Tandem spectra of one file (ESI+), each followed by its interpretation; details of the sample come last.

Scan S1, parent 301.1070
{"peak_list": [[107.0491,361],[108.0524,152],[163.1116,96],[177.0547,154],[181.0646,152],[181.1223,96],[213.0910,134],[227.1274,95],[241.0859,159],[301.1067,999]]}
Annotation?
Ion formula C17H17O5+; adduct and structure open. (p = 1.00). Retention 217 s.
Assigned peaks: 301.1067 precursor | 241.0859 C15H13O3+ loss of C2H4O2 | 213.0910 C14H13O2+ loss of C3H4O3 | 181.0646 C13H9O+ | 177.0547 C10H9O3+ | 107.0491 C7H7O+

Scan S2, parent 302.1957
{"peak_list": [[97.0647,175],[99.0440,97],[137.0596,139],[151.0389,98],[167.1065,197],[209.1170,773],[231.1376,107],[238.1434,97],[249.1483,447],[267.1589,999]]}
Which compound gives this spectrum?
Ion C15H28NO5+, likely [M+NH4]+ of C15H24O5; structure open. (p = 0.98). Retention 211 s.
Assigned peaks: 267.1589 C15H23O4+ loss of H2O + NH3 | 249.1483 C15H21O3+ loss of 2 H2O + NH3 | 238.1434 C13H20NO3+ loss of C2H8O2 | 231.1376 C15H19O2+ loss of H9NO3 | 209.1170 C12H17O3+ loss of C3H11NO2 | 167.1065 C10H15O2+ | 151.0389 C8H7O3+ | 137.0596 C8H9O2+ | 99.0440 C5H7O2+ | 97.0647 C6H9O+

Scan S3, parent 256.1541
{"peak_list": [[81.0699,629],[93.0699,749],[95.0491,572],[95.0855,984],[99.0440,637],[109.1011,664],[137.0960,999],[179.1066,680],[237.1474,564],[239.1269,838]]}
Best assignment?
Ion formula C13H22NO4+; adduct and structure open. (p = 0.94). Retention 219 s.
Assigned peaks: 239.1269 C13H19O4+ loss of NH3 | 179.1066 C11H15O2+ loss of C2H7NO2 | 137.0960 C9H13O+ | 109.1011 C8H13+ | 99.0440 C5H7O2+ | 95.0855 C7H11+ | 95.0491 C6H7O+ | 93.0699 C7H9+ | 81.0699 C6H9+

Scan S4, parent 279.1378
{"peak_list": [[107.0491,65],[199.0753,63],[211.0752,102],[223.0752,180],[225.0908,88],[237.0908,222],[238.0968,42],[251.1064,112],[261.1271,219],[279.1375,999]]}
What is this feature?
Ion formula C19H19O2+; adduct and structure open. (p = 1.00). Retention 218 s.
Assigned peaks: 279.1375 precursor | 261.1271 C19H17O+ loss of H2O | 251.1064 C17H15O2+ loss of C2H4 | 237.0908 C16H13O2+ loss of C3H6 | 225.0908 C15H13O2+ loss of C4H6 | 223.0752 C15H11O2+ loss of C4H8 | 211.0752 C14H11O2+ loss of C5H8 | 199.0753 C13H11O2+ loss of C6H8 | 107.0491 C7H7O+

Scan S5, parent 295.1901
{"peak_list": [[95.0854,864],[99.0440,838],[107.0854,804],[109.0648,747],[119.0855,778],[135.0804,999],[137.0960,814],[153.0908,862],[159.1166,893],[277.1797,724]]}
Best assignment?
Ion C17H27O4+, likely [M+H]+ of C17H26O4; structure open. (p = 0.80). Retention 214 s.
Assigned peaks: 277.1797 C17H25O3+ loss of H2O | 159.1166 C12H15+ | 153.0908 C9H13O2+ | 137.0960 C9H13O+ | 135.0804 C9H11O+ | 119.0855 C9H11+ | 109.0648 C7H9O+ | 107.0854 C8H11+ | 99.0440 C5H7O2+ | 95.0854 C7H11+

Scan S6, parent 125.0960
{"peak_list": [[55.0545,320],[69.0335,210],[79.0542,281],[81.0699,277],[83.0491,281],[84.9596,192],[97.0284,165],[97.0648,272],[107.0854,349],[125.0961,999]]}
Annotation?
Ion formula C8H13O+; adduct and structure open. (p = 0.99). Retention 212 s.
Assigned peaks: 107.0854 C8H11+ loss of H2O | 97.0648 C6H9O+ loss of C2H4 | 83.0491 C5H7O+ loss of C3H6 | 81.0699 C6H9+ loss of C2H4O | 79.0542 C6H7+ loss of C2H6O | 69.0335 C4H5O+ loss of C4H8 | 55.0545 C4H7+ loss of C4H6O

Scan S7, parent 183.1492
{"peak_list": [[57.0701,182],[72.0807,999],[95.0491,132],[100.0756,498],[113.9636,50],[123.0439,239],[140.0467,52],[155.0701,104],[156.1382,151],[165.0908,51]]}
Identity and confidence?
Ion formula C10H19N2O+; adduct and structure open. (p = 1.00). Retention 215 s.
Assigned peaks: 156.1382 C9H18NO+ loss of HCN | 100.0756 C5H10NO+ loss of C5H9N | 95.0491 C6H7O+ loss of C4H12N2 | 72.0807 C4H10N+ | 57.0701 C4H9+

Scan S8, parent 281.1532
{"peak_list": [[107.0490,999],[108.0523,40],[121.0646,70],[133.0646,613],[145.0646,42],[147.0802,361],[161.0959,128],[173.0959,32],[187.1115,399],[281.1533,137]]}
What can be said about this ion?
Ion formula C19H21O2+; adduct and structure open. (p = 0.98). Retention 213 s.
Assigned peaks: 281.1533 precursor | 187.1115 C13H15O+ loss of C6H6O | 161.0959 C11H13O+ | 147.0802 C10H11O+ | 145.0646 C10H9O+ | 133.0646 C9H9O+ | 121.0646 C8H9O+ | 107.0490 C7H7O+

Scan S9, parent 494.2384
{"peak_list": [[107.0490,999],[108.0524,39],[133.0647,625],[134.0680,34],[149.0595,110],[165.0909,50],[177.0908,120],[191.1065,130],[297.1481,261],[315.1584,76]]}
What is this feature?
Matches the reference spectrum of 1,7-bis(4-hydroxyphenyl)-5-[(2R,3R,4S,5S,6R)-3,4,5-trihydroxy-6-(hydroxymethyl)oxan-2-yl]oxyheptan-3-one. Formula C25H32O9, ion [M+NH4]+, structure O=C(CCc1ccc(O)cc1)CC(CCc1ccc(O)cc1)OC1OC(CO)C(O)C(O)C1O. Isomers are not excluded. Belongs to Phenylpropanoids and polyketides > Diarylheptanoids. Retention 219 s.
Assigned peaks: 315.1584 C19H23O4+ | 297.1481 C19H21O3+ | 191.1065 C12H15O2+ | 177.0908 C11H13O2+ | 165.0909 C10H13O2+ | 149.0595 C9H9O2+ | 133.0647 C9H9O+ | 107.0490 C7H7O+

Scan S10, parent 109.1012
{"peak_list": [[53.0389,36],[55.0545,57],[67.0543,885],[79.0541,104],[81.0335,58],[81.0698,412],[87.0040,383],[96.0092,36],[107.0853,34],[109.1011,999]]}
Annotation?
Ion formula C8H13+; adduct and structure open. (p = 1.00). Retention 211 s.
Assigned peaks: 109.1011 precursor | 81.0698 C6H9+ loss of C2H4 | 79.0541 C6H7+ loss of C2H6 | 67.0543 C5H7+ loss of C3H6 | 55.0545 C4H7+ loss of C4H6 | 53.0389 C4H5+ loss of C4H8

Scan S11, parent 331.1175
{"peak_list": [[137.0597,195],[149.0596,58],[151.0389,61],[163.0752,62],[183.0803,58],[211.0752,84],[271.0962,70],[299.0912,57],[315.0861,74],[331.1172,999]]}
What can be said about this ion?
Ion C18H19O6+, likely [M+H]+ of C18H18O6; structure open. (p = 0.90). Retention 220 s.
Assigned peaks: 331.1172 precursor | 315.0861 C17H15O6+ loss of CH4 | 299.0912 C17H15O5+ loss of CH4O | 271.0962 C16H15O4+ loss of C2H4O2 | 211.0752 C14H11O2+ | 183.0803 C13H11O+ | 163.0752 C10H11O2+ | 151.0389 C8H7O3+ | 149.0596 C9H9O2+ | 137.0597 C8H9O2+

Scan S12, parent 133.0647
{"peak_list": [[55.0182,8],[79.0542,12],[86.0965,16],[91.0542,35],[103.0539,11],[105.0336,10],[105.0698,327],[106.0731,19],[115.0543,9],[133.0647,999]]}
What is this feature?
Ion formula C9H9O+; adduct and structure open. (p = 1.00). Retention 219 s.
Assigned peaks: 133.0647 precursor | 105.0698 C8H9+ loss of CO | 91.0542 C7H7+ loss of C2H2O

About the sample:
Source given for the study: built environment
Mass spectrometer: Q Exactive
Extract: 50% ethanol
Method: C18 positive ESI Q Exactive Plus
Title: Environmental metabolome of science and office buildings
Tags: built environment
